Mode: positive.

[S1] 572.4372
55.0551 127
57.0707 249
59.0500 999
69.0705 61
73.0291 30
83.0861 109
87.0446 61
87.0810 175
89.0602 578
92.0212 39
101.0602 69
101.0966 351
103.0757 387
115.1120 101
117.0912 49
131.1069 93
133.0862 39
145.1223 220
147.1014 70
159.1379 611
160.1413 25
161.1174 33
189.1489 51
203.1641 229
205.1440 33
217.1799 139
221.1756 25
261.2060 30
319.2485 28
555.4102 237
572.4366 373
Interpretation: Likely formula C28H58O10 ([M+NH4]+, ion C28H62NO10+). Likely class: Organooxygen compounds. Estimated probability 0.96. Observed at 143 s.
Annotated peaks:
  m/z 55.0551 C4H7+
  m/z 57.0707 C4H9+
  m/z 59.0500 C3H7O+
  m/z 69.0705 C5H9+
  m/z 83.0861 C6H11+
  m/z 87.0446 C4H7O2+
  m/z 87.0810 C5H11O+
  m/z 89.0602 C4H9O2+
  m/z 101.0602 C5H9O2+
  m/z 101.0966 C6H13O+
  m/z 103.0757 C5H11O2+
  m/z 115.1120 C7H15O+
  m/z 117.0912 C6H13O2+
  m/z 131.1069 C7H15O2+
  m/z 145.1223 C8H17O2+
  m/z 147.1014 C7H15O3+
  m/z 159.1379 C9H19O2+
  m/z 189.1489 C10H21O3+
  m/z 203.1641 C11H23O3+
  m/z 217.1799 C12H25O3+
  m/z 572.4366 C28H62NO10+ (precursor)

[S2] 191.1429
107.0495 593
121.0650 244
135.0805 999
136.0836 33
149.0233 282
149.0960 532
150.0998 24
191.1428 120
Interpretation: Composition C13H19O+; not identified further. Estimated probability 1.00. Observed at 141 s.
Annotated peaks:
  m/z 107.0495 C7H7O+ (C6H12 lost)
  m/z 121.0650 C8H9O+ (C5H10 lost)
  m/z 135.0805 C9H11O+ (C4H8 lost)
  m/z 149.0960 C10H13O+ (C3H6 lost)
  m/z 191.1428 C13H19O+ (precursor)

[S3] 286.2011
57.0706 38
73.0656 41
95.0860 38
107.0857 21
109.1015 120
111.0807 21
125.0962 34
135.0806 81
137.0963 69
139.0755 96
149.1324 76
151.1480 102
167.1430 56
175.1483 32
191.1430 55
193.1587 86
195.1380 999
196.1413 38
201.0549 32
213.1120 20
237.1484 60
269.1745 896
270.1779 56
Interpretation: Likely formula C15H24O4 ([M+NH4]+, ion C15H28NO4+). Estimated probability 0.99. Observed at 137 s.
Annotated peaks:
  m/z 73.0656 C4H9O+
  m/z 109.1015 C8H13+ (C7H15NO4 lost)
  m/z 135.0806 C9H11O+ (C6H17NO3 lost)
  m/z 137.0963 C9H13O+ (C6H15NO3 lost)
  m/z 139.0755 C8H11O2+ (C7H17NO2 lost)
  m/z 149.1324 C11H17+ (C4H11NO4 lost)
  m/z 151.1480 C11H19+ (C4H9NO4 lost)
  m/z 167.1430 C11H19O+ (C4H9NO3 lost)
  m/z 191.1430 C13H19O+ (C2H9NO3 lost)
  m/z 193.1587 C13H21O+ (C2H7NO3 lost)
  m/z 195.1380 C12H19O2+ (C3H9NO2 lost)
  m/z 237.1484 C14H21O3+ (CH7NO lost)

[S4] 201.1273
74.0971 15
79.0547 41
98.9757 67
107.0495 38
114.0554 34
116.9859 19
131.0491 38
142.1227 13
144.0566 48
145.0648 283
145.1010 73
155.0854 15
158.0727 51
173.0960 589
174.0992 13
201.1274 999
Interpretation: Composition C14H17O+; not identified further. Estimated probability 1.00. Observed at 138 s.
Structure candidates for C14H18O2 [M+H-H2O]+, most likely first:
  3-(4-ethoxyphenyl)cyclohex-2-en-1-ol, CCOc1ccc(C2=CC(O)CCC2)cc1 (6%)
  cyclopenten-1-yl-(4-ethoxyphenyl)methanol, CCOc1ccc(C(O)C2=CCCC2)cc1 (5%)
  6-(4-ethoxyphenyl)bicyclo[3.1.0]hexan-6-ol, CCOc1ccc(C2(O)C3CCCC32)cc1 (3%)
  1-(4-ethoxyphenyl)cyclohex-2-en-1-ol, CCOc1ccc(C2(O)C=CCCC2)cc1 (3%)
  other (83%)
Annotated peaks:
  m/z 79.0547 C6H7+ (C8H10O lost)
  m/z 107.0495 C7H7O+ (C7H10 lost)
  m/z 131.0491 C9H7O+ (C5H10 lost)
  m/z 145.0648 C10H9O+ (C4H8 lost)
  m/z 145.1010 C11H13+ (C3H4O lost)
  m/z 173.0960 C12H13O+ (C2H4 lost)
  m/z 201.1274 C14H17O+ (precursor)

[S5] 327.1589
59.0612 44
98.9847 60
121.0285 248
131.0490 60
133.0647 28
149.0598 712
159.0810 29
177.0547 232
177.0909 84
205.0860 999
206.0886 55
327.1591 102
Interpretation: Composition C20H23O4+; not identified further. Estimated probability 1.00. Observed at 139 s.
Annotated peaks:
  m/z 121.0285 C7H5O2+
  m/z 131.0490 C9H7O+ (C11H16O3 lost)
  m/z 149.0598 C9H9O2+ (C11H14O2 lost)
  m/z 177.0547 C10H9O3+ (C10H14O lost)
  m/z 177.0909 C11H13O2+ (C9H10O2 lost)
  m/z 205.0860 C12H13O3+ (C8H10O lost)
  m/z 327.1591 C20H23O4+ (precursor)

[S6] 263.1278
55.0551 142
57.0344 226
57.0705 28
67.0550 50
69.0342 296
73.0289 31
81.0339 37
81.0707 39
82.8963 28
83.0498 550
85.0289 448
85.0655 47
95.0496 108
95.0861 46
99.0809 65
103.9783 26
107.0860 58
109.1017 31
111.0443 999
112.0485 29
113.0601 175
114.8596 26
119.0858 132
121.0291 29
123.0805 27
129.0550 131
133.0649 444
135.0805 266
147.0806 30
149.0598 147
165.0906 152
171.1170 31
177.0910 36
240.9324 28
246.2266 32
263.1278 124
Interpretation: Composition C15H19O4+; not identified further. Estimated probability 0.99. Observed at 139 s.
Annotated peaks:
  m/z 55.0551 C4H7+
  m/z 57.0344 C3H5O+
  m/z 67.0550 C5H7+ (C10H12O4 lost)
  m/z 69.0342 C4H5O+ (C11H14O3 lost)
  m/z 83.0498 C5H7O+ (C10H12O3 lost)
  m/z 85.0289 C4H5O2+ (C11H14O2 lost)
  m/z 85.0655 C5H9O+ (C10H10O3 lost)
  m/z 95.0496 C6H7O+ (C9H12O3 lost)
  m/z 95.0861 C7H11+ (C8H8O4 lost)
  m/z 99.0809 C6H11O+ (C9H8O3 lost)
  m/z 107.0860 C8H11+ (C7H8O4 lost)
  m/z 111.0443 C6H7O2+ (C9H12O2 lost)
  m/z 113.0601 C6H9O2+ (C9H10O2 lost)
  m/z 119.0858 C9H11+ (C6H8O4 lost)
  m/z 129.0550 C6H9O3+ (C9H10O lost)
  m/z 133.0649 C9H9O+ (C6H10O3 lost)
  m/z 135.0805 C9H11O+ (C6H8O3 lost)
  m/z 149.0598 C9H9O2+ (C6H10O2 lost)
  m/z 165.0906 C10H13O2+ (C5H6O2 lost)
  m/z 263.1278 C15H19O4+ (precursor)

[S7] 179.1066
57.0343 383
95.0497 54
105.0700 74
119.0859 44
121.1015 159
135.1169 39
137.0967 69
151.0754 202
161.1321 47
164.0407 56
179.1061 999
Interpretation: Likely formula C11H14O2 ([M+H]+, ion C11H15O2+). Estimated probability 0.94. Observed at 140 s.
Structure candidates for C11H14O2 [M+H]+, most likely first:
  1-(4-ethoxyphenyl)propan-1-one, CCOc1ccc(C(=O)CC)cc1 (6%)
  5-phenylvaleric acid, O=C(O)CCCCc1ccccc1 (4%)
  other (90%)
Annotated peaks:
  m/z 57.0343 C3H5O+ (C8H10O lost)
  m/z 95.0497 C6H7O+ (C5H8O lost)
  m/z 105.0700 C8H9+ (C3H6O2 lost)
  m/z 119.0859 C9H11+ (C2H4O2 lost)
  m/z 121.1015 C9H13+ (C2H2O2 lost)
  m/z 135.1169 C10H15+ (CO2 lost)
  m/z 137.0967 C9H13O+ (C2H2O lost)
  m/z 151.0754 C9H11O2+ (C2H4 lost)
  m/z 179.1061 C11H15O2+ (precursor)

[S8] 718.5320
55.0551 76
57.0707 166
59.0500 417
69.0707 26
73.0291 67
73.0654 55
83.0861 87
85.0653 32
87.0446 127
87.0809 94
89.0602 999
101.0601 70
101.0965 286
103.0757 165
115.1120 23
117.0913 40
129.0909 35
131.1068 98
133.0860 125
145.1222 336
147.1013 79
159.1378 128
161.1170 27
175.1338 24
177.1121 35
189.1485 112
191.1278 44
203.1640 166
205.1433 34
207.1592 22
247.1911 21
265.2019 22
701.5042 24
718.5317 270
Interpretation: Likely formula C35H72O13 ([M+NH4]+, ion C35H76NO13+). Estimated probability 0.95. Observed at 137 s.
Annotated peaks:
  m/z 55.0551 C4H7+
  m/z 57.0707 C4H9+
  m/z 59.0500 C3H7O+
  m/z 73.0291 C3H5O2+
  m/z 73.0654 C4H9O+
  m/z 83.0861 C6H11+
  m/z 87.0446 C4H7O2+
  m/z 87.0809 C5H11O+
  m/z 89.0602 C4H9O2+
  m/z 101.0601 C5H9O2+
  m/z 101.0965 C6H13O+
  m/z 103.0757 C5H11O2+
  m/z 117.0913 C6H13O2+
  m/z 131.1068 C7H15O2+
  m/z 133.0860 C6H13O3+
  m/z 145.1222 C8H17O2+
  m/z 147.1013 C7H15O3+
  m/z 159.1378 C9H19O2+
  m/z 189.1485 C10H21O3+
  m/z 191.1278 C9H19O4+
  m/z 203.1640 C11H23O3+
  m/z 718.5317 C35H76NO13+ (precursor)

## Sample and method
Source: Homo sapiens
MS platform: Q-Exactive MS
Study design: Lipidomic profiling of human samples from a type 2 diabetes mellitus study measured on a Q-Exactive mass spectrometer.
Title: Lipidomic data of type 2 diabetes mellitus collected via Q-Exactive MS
